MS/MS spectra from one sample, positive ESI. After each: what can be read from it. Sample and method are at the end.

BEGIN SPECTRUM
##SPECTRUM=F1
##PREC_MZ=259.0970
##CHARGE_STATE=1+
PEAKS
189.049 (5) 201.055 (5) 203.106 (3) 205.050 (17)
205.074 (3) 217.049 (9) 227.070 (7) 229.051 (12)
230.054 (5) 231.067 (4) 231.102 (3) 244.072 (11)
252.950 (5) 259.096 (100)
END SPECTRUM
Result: Ion formula C15H15O4+; adduct and structure open. (p = 1.00). Elutes at 5.6 min.
Fragment ions: 201.055: C12H9O3+ (loss of C3H6O); 203.106: C13H15O2+ (loss of C2O2); 205.050: C11H9O4+ (loss of C4H6); 217.049: C12H9O4+ (loss of C3H6); 227.070: C14H11O3+ (loss of CH4O); 244.072: C14H12O4+•; 259.096: C15H15O4+ precursor
Chance of each structure for C15H14O4 [M+H]+: Ptaeroxylin, CC1=CCc2c(cc3oc(C)cc(=O)c3c2O)OC1 (20%); other (80%)

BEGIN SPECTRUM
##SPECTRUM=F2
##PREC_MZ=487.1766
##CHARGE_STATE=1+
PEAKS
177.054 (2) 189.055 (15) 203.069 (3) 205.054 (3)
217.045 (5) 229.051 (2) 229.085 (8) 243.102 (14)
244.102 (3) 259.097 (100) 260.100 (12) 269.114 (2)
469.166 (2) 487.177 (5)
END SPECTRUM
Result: Ion formula C29H27O7+; adduct and structure open. Another ion of the same compound would help confirm this. (p = 0.91). Elutes at 6.2 min.
Fragment ions: 189.055: C11H9O3+; 229.085: C14H13O3+; 243.102: C15H15O3+; 259.097: C15H15O4+; 487.177: C29H27O7+ precursor

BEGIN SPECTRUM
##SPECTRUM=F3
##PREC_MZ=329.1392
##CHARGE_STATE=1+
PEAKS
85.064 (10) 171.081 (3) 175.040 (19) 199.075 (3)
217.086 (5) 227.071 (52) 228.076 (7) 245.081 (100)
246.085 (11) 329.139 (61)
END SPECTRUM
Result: Ion formula C19H21O5+; adduct and structure open. Class: Coumarins and derivatives. Possibly formed in the source. (p = 1.00). Elutes at 5.9 min.
Fragment ions: 85.064: C5H9O+; 175.040: C10H7O3+; 217.086: C13H13O3+; 227.071: C14H11O3+; 245.081: C14H13O4+ (loss of C5H8O); 329.139: C19H21O5+ precursor

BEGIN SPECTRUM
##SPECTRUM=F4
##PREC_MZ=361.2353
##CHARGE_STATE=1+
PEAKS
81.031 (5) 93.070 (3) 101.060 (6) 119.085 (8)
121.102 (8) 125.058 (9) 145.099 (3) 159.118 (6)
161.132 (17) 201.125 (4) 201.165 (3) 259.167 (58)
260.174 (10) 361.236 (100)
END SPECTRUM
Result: C20H34NaO4+; most likely C20H34O4 as [M+Na]+. No structure assigned. Class: Prenol lipids. (p = 0.95). Elutes at 6.7 min.
Fragment ions: 81.031: C3H6NaO+; 93.070: C7H9+; 101.060: C5H9O2+; 119.085: C9H11+; 121.102: C9H13+; 125.058: C5H10NaO2+; 159.118: C12H15+; 161.132: C12H17+; 201.125: C12H18NaO+; 259.167: C15H24NaO2+; 361.236: C20H34NaO4+ precursor

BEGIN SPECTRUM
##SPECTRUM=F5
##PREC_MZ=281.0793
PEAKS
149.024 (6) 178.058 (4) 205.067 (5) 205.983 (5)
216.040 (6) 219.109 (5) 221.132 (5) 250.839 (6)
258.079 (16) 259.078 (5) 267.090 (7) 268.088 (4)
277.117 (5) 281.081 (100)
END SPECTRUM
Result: Unknown. Elutes at 6.4 min.

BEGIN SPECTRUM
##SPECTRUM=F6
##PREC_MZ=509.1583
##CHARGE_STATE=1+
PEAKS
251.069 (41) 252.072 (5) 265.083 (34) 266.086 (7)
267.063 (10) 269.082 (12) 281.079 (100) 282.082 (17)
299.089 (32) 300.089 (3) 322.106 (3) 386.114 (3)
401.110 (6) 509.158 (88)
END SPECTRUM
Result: C29H26NaO7+; most likely C29H26O7 as [M+Na]+. No structure assigned. Class: Coumarins and derivatives. (p = 0.91). Elutes at 6.2 min.
Fragment ions: 251.069: C16H11O3+; 265.083: C15H14NaO3+; 267.063: C14H12NaO4+; 281.079: C15H14NaO4+; 299.089: C15H16NaO5+; 509.158: C29H26NaO7+ precursor

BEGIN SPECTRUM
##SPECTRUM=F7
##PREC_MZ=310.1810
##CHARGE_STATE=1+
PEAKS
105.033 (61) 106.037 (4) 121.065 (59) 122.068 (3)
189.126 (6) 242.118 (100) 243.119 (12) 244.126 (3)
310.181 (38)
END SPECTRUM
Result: Ion formula C20H24NO2+; adduct and structure open. Class: Benzene and substituted derivatives. (p = 1.00). Elutes at 6.6 min.
Fragment ions: 105.033: C7H5O+; 121.065: C8H9O+; 242.118: C15H16NO2+ (loss of C5H8); 310.181: C20H24NO2+ precursor

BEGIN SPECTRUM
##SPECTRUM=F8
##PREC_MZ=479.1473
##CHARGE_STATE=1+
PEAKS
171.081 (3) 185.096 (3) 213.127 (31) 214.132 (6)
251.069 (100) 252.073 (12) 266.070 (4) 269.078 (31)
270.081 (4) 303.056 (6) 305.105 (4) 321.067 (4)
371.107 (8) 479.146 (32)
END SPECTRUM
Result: Ion formula C28H24NaO6+; adduct and structure open. (p = 0.99). Elutes at 6.0 min.
Fragment ions: 213.127: C15H17O+; 251.069: C14H12NaO3+; 269.078: C14H14NaO4+; 371.107: C27H15O2+; 479.146: C28H24NaO6+ precursor

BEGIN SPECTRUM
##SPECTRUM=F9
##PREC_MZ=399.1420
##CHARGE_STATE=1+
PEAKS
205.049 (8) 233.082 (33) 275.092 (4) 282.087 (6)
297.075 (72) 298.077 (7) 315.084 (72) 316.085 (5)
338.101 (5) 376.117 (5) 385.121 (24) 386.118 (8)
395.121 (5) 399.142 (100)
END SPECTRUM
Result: C20H24NaO7+; most likely C20H24O7 as [M+Na]+. No structure assigned. Class: Coumarins and derivatives. (p = 0.94). Elutes at 6.4 min.
Fragment ions: 205.049: C11H9O4+; 275.092: C15H15O5+; 297.075: C17H13O5+; 315.084: C15H16NaO6+ (loss of C5H8O); 399.142: C20H24NaO7+ precursor

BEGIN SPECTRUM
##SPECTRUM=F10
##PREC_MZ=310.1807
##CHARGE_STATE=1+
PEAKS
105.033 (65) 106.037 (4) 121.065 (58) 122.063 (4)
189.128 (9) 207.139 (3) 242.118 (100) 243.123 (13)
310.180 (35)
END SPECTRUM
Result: Ion formula C20H24NO2+; adduct and structure open. Class: Benzene and substituted derivatives. (p = 1.00). Elutes at 6.6 min.
Fragment ions: 105.033: C7H5O+; 121.065: C8H9O+; 189.128: C13H17O+; 242.118: C15H16NO2+ (loss of C5H8); 310.180: C20H24NO2+ precursor

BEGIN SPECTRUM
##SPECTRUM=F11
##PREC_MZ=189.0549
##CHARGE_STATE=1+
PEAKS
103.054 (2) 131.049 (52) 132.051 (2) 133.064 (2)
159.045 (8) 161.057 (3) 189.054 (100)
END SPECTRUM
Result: Ion formula C11H9O3+; adduct and structure open. (p = 1.00). Elutes at 6.3 min.
Fragment ions: 103.054: C8H7+ (loss of C3H2O3); 131.049: C9H7O+ (loss of C2H2O2); 159.045: C10H7O2+ (loss of CH2O); 189.054: C11H9O3+ precursor
Chance of each structure for C11H10O4 [M+H-H2O]+: 8-(hydroxymethyl)-7-methoxy-2H-chromen-2-one, COc1ccc2ccc(=O)oc2c1CO (11%); other (89%)

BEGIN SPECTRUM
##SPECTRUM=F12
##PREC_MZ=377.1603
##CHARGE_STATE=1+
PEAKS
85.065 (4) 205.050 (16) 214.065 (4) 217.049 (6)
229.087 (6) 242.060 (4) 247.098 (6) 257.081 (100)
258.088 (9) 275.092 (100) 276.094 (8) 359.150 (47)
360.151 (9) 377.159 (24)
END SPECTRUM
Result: C20H25O7+; most likely C20H24O7 as [M+H]+. No structure assigned. Class: Coumarins and derivatives. (p = 0.98). Elutes at 6.4 min.
Fragment ions: 205.050: C11H9O4+; 217.049: C12H9O4+; 257.081: C15H13O4+; 275.092: C15H15O5+; 359.150: C20H23O6+ (loss of H2O); 377.159: C20H25O7+ precursor

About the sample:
Sample origin: Citrus sinensis
MS platform: maXis 4G
Preparation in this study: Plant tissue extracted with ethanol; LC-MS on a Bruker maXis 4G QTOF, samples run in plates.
Sample: material: Roots; genotype: rootstock: Sour Orange; strain: Parson Brown; hlb disease rating: 2; health: Survivor
Title: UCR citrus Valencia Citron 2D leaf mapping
